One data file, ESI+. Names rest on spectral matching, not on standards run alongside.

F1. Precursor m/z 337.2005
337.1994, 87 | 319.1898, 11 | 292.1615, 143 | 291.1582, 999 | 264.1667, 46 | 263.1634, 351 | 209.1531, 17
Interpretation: C19H29O5+; most likely C19H28O5 as [M+H]+. No structure assigned. tR 9.5 min.
Annotated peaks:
  m/z 263.1634 C16H23O3+ (C3H6O2 lost)
  m/z 291.1582 C17H23O4+ (C2H6O lost)
  m/z 337.1994 precursor

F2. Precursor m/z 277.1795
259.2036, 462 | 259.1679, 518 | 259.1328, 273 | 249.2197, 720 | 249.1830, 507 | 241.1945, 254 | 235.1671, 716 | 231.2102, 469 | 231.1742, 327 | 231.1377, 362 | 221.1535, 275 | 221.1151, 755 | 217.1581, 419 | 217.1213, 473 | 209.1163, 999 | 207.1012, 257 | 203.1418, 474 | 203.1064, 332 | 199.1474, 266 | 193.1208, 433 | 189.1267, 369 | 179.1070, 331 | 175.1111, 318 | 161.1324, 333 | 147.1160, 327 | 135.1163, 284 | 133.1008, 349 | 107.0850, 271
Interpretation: The ion is C17H25O3+. tR 10.0 min.
Annotated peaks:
  m/z 107.0850 C8H11+ (C9H14O3 lost)
  m/z 133.1008 C10H13+ (C7H12O3 lost)
  m/z 135.1163 C10H15+ (C7H10O3 lost)
  m/z 147.1160 C11H15+ (C6H10O3 lost)
  m/z 161.1324 C12H17+ (C5H8O3 lost)
  m/z 175.1111 C12H15O+ (C5H10O2 lost)
  m/z 189.1267 C13H17O+ (C4H8O2 lost)
  m/z 193.1208 C12H17O2+ (C5H8O lost)
  m/z 199.1474 C15H19+ (C2H6O3 lost)
  m/z 203.1064 C13H15O2+ (C4H10O lost)
  m/z 203.1418 C14H19O+ (C3H6O2 lost)
  m/z 207.1012 C12H15O3+ (C5H10 lost)
  m/z 209.1163 C12H17O3+ (C5H8 lost)
  m/z 217.1213 C14H17O2+ (C3H8O lost)
  m/z 217.1581 C15H21O+ (C2H4O2 lost)
  m/z 231.1377 C15H19O2+ (C2H6O lost)
  m/z 231.1742 C16H23O+ (CH2O2 lost)
  m/z 249.1830 C16H25O2+ (CO lost)
  m/z 259.1679 C17H23O2+ (H2O lost)

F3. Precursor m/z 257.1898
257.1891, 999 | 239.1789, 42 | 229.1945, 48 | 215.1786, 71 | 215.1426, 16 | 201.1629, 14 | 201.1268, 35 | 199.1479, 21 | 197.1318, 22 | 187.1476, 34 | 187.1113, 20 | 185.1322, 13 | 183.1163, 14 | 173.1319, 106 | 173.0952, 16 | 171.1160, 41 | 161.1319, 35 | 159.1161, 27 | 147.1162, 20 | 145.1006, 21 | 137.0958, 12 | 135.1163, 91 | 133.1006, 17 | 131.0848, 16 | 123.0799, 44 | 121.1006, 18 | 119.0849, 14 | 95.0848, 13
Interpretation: The ion is C18H25O+. tR 9.9 min.
Annotated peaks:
  m/z 95.0848 C7H11+ (C11H14O lost)
  m/z 119.0849 C9H11+ (C9H14O lost)
  m/z 121.1006 C9H13+ (C9H12O lost)
  m/z 123.0799 C8H11O+ (C10H14 lost)
  m/z 131.0848 C10H11+ (C8H14O lost)
  m/z 133.1006 C10H13+ (C8H12O lost)
  m/z 135.1163 C10H15+ (C8H10O lost)
  m/z 137.0958 C9H13O+ (C9H12 lost)
  m/z 145.1006 C11H13+ (C7H12O lost)
  m/z 147.1162 C11H15+ (C7H10O lost)
  m/z 159.1161 C12H15+ (C6H10O lost)
  m/z 161.1319 C12H17+ (C6H8O lost)
  m/z 171.1160 C13H15+ (C5H10O lost)
  m/z 173.0952 C12H13O+ (C6H12 lost)
  m/z 173.1319 C13H17+ (C5H8O lost)
  m/z 183.1163 C14H15+ (C4H10O lost)
  m/z 185.1322 C14H17+ (C4H8O lost)
  m/z 187.1113 C13H15O+ (C5H10 lost)
  m/z 187.1476 C14H19+ (C4H6O lost)
  m/z 197.1318 C15H17+ (C3H8O lost)
  m/z 199.1479 C15H19+ (C3H6O lost)
  m/z 201.1268 C14H17O+ (C4H8 lost)
  m/z 201.1629 C15H21+ (C3H4O lost)
  m/z 215.1426 C15H19O+ (C3H6 lost)
  m/z 215.1786 C16H23+ (C2H2O lost)
  m/z 229.1945 C17H25+ (CO lost)
  m/z 239.1789 C18H23+ (H2O lost)
  m/z 257.1891 precursor

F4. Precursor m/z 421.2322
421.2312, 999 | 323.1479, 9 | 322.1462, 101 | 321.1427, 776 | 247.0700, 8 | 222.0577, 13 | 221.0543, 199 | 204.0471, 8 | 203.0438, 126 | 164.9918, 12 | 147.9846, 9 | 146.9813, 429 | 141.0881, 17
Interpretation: C18H39NaO7P+; most likely C18H39O7P as [M+Na]+. No structure assigned. Class: Organic phosphoric acids and derivatives. tR 9.6 min.
Possible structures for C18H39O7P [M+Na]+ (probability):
  Tri(butoxyethyl)phosphate, CCCCOCCOP(=O)(OCCOCCCC)OCCOCCCC 17%
  other 83%
Annotated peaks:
  m/z 146.9813 C2H5NaO4P+
  m/z 203.0438 C6H13NaO4P+
  m/z 221.0543 C6H15NaO5P+
  m/z 321.1427 C12H27NaO6P+ (C6H12O lost)
  m/z 421.2312 precursor

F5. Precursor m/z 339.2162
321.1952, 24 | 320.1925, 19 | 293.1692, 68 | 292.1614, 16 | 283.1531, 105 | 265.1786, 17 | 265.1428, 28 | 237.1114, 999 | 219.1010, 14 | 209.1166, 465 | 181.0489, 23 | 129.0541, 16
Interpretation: C19H31O5+; most likely C19H30O5 as [M+H]+. No structure assigned. Class: Carboxylic acids and derivatives. tR 9.4 min.
Annotated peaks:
  m/z 209.1166 C12H17O3+ (C7H14O2 lost)
  m/z 237.1114 C13H17O4+ (C6H14O lost)
  m/z 283.1531 C15H23O5+ (C4H8 lost)

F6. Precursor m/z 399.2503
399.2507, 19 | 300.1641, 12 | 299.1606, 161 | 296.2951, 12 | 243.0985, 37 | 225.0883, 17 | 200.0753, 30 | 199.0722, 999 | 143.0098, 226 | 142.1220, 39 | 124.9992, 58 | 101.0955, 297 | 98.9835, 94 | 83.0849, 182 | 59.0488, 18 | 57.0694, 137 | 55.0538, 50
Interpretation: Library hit: Tri(butoxyethyl)phosphate; C18H39O7P; [M+H]+; C(C)CCOCCOP(=O)(OCCOCCCC)OCCOCCCC. Isomers are not excluded. tR 9.6 min.
Annotated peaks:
  m/z 57.0694 C4H9+
  m/z 59.0488 C3H7O+
  m/z 83.0849 C6H11+
  m/z 98.9835 H4O4P+
  m/z 101.0955 C6H13O+
  m/z 124.9992 C2H6O4P+
  m/z 143.0098 C2H8O5P+
  m/z 199.0722 C6H16O5P+
  m/z 225.0883 C8H18O5P+ (C10H22O2 lost)
  m/z 243.0985 C8H20O6P+ (C10H20O lost)
  m/z 299.1606 C12H28O6P+ (C6H12O lost)
  m/z 399.2507 precursor

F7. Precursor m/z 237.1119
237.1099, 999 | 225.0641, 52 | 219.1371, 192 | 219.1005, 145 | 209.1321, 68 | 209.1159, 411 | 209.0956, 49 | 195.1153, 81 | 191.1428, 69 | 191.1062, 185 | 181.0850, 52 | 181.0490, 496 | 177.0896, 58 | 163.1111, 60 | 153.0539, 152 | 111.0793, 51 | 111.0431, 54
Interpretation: The ion is C13H17O4+. tR 9.4 min.
Annotated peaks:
  m/z 111.0431 C6H7O2+ (C7H10O2 lost)
  m/z 111.0793 C7H11O+ (C6H6O3 lost)
  m/z 153.0539 C8H9O3+ (C5H8O lost)
  m/z 163.1111 C11H15O+ (C2H2O3 lost)
  m/z 177.0896 C11H13O2+ (C2H4O2 lost)
  m/z 181.0490 C9H9O4+ (C4H8 lost)
  m/z 181.0850 C10H13O3+ (C3H4O lost)
  m/z 191.1062 C12H15O2+ (CH2O2 lost)
  m/z 209.1159 C12H17O3+ (CO lost)
  m/z 219.1005 C13H15O3+ (H2O lost)
  m/z 237.1099 precursor

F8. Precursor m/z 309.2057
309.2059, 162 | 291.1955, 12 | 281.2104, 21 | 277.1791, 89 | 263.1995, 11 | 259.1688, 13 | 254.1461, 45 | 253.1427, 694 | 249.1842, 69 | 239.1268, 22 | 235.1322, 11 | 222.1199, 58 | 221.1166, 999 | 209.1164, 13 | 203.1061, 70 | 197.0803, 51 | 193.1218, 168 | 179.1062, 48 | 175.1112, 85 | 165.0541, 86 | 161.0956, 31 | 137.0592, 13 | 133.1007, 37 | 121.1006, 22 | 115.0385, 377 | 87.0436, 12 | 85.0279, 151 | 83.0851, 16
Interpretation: The ion is C18H29O4+. tR 9.3 min.
Annotated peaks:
  m/z 85.0279 C4H5O2+
  m/z 115.0385 C5H7O3+ (C13H22O lost)
  m/z 165.0541 C9H9O3+ (C9H20O lost)
  m/z 175.1112 C12H15O+ (C6H14O3 lost)
  m/z 179.1062 C11H15O2+ (C7H14O2 lost)
  m/z 193.1218 C12H17O2+ (C6H12O2 lost)
  m/z 197.0803 C10H13O4+ (C8H16 lost)
  m/z 221.1166 C13H17O3+ (C5H12O lost)
  m/z 249.1842 C16H25O2+ (C2H4O2 lost)
  m/z 253.1427 C14H21O4+ (C4H8 lost)
  m/z 277.1791 C17H25O3+ (CH4O lost)
  m/z 309.2059 precursor

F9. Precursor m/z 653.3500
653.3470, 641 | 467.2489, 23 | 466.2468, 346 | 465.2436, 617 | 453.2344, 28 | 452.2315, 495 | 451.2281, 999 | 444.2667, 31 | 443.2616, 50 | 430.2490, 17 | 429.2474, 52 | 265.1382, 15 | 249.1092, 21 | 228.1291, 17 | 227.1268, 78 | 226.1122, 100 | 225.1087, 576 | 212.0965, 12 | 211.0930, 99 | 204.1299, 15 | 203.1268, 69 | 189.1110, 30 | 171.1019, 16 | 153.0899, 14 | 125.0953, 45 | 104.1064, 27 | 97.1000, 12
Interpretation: C32H54NaO12+; most likely C32H54O12 as [M+Na]+. No structure assigned. tR 9.7 min.
Annotated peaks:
  m/z 125.0953 C8H13O+
  m/z 203.1268 C10H19O4+
  m/z 211.0930 C9H16NaO4+
  m/z 225.1087 C10H18NaO4+
  m/z 227.1268 C12H19O4+
  m/z 429.2474 C22H37O8+
  m/z 443.2616 C23H39O8+
  m/z 451.2281 C22H36NaO8+
  m/z 465.2436 C23H38NaO8+ (C9H16O4 lost)
  m/z 653.3470 precursor

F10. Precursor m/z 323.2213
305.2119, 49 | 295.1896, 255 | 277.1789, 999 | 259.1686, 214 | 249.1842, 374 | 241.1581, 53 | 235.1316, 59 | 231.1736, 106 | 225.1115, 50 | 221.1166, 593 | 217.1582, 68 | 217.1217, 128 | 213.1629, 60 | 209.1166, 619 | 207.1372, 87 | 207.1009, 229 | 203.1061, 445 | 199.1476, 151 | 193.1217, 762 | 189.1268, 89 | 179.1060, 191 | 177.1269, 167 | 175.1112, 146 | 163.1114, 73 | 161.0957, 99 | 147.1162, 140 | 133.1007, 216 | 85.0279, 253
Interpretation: The ion is C19H31O4+. tR 10.0 min.
Annotated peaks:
  m/z 85.0279 C4H5O2+
  m/z 133.1007 C10H13+ (C9H18O4 lost)
  m/z 147.1162 C11H15+ (C8H16O4 lost)
  m/z 161.0957 C11H13O+ (C8H18O3 lost)
  m/z 163.1114 C11H15O+ (C8H16O3 lost)
  m/z 175.1112 C12H15O+ (C7H16O3 lost)
  m/z 177.1269 C12H17O+ (C7H14O3 lost)
  m/z 179.1060 C11H15O2+ (C8H16O2 lost)
  m/z 189.1268 C13H17O+ (C6H14O3 lost)
  m/z 193.1217 C12H17O2+ (C7H14O2 lost)
  m/z 207.1009 C12H15O3+ (C7H16O lost)
  m/z 207.1372 C13H19O2+ (C6H12O2 lost)
  m/z 209.1166 C12H17O3+ (C7H14O lost)
  m/z 213.1629 C16H21+ (C3H10O4 lost)
  m/z 217.1582 C15H21O+ (C4H10O3 lost)
  m/z 221.1166 C13H17O3+ (C6H14O lost)
  m/z 225.1115 C12H17O4+ (C7H14 lost)
  m/z 231.1736 C16H23O+ (C3H8O3 lost)
  m/z 235.1316 C14H19O3+ (C5H12O lost)
  m/z 241.1581 C17H21O+ (C2H10O3 lost)
  m/z 249.1842 C16H25O2+ (C3H6O2 lost)
  m/z 259.1686 C17H23O2+ (C2H8O2 lost)
  m/z 277.1789 C17H25O3+ (C2H6O lost)
  m/z 295.1896 C17H27O4+ (C2H4 lost)

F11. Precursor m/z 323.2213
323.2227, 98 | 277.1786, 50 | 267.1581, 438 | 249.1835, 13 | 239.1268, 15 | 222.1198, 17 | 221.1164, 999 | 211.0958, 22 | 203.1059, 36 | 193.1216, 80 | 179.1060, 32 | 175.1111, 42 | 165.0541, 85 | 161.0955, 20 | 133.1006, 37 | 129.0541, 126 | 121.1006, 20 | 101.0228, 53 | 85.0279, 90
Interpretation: C19H31O4+; most likely C19H30O4 as [M+H]+. No structure assigned. tR 9.6 min.
Annotated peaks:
  m/z 85.0279 C4H5O2+
  m/z 101.0228 C4H5O3+
  m/z 129.0541 C6H9O3+ (C13H22O lost)
  m/z 165.0541 C9H9O3+ (C10H22O lost)
  m/z 175.1111 C12H15O+ (C7H16O3 lost)
  m/z 193.1216 C12H17O2+ (C7H14O2 lost)
  m/z 221.1164 C13H17O3+ (C6H14O lost)
  m/z 267.1581 C15H23O4+ (C4H8 lost)
  m/z 277.1786 C17H25O3+ (C2H6O lost)
  m/z 323.2227 precursor

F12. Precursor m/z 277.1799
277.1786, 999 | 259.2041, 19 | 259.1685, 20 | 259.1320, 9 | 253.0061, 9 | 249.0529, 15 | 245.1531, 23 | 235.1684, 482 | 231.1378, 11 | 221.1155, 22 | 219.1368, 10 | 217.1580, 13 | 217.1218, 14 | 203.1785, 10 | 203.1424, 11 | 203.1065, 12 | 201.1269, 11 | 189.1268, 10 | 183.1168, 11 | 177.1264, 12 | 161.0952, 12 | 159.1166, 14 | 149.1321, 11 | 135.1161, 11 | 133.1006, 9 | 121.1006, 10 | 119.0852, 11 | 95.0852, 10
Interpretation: The ion is C17H25O3+. tR 9.5 min.
Annotated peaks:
  m/z 221.1155 C13H17O3+ (C4H8 lost)
  m/z 235.1684 C15H23O2+ (C2H2O lost)
  m/z 245.1531 C16H21O2+ (CH4O lost)
  m/z 259.1685 C17H23O2+ (H2O lost)
  m/z 277.1786 precursor

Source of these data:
Source given for the study: environmental samples
Acquired on: LTQ Orbitrap Elite
Material: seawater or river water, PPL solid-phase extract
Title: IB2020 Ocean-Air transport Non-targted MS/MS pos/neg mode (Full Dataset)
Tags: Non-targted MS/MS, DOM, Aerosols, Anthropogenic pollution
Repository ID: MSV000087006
